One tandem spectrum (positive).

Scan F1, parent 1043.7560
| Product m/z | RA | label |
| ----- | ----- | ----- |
| 86.0947 | 3 |  |
| 132.1042 | 6 |  |
| 133.1065 | 3 |  |
| 468.3467 | 7 | C30H46NO3+ |
| 486.3581 | 100 | C30H48NO4+ |
| 487.3628 | 21 |  |
| 504.3710 | 7 | C30H50NO5+ |
| 522.3825 | 11 |  |
| 749.8905 | 3 |  |
| 1043.7694 | 4 |  |
Assignment: Best ion formula, uncertain: C60H103N2O12+. This ion alone may not settle the call. tR 5.3 min.

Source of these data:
MS platform: maXis
Study design: Newly discovered amino acid conjugated bile acids produced by the microbiome are characterised.
Run type: standard
Material: muricholic acid leucine conjugate standard
Dilution: 1 in 50
Dataset: Novel Conjugate Bile Acids
Keywords: bile acids, microbiome
MassIVE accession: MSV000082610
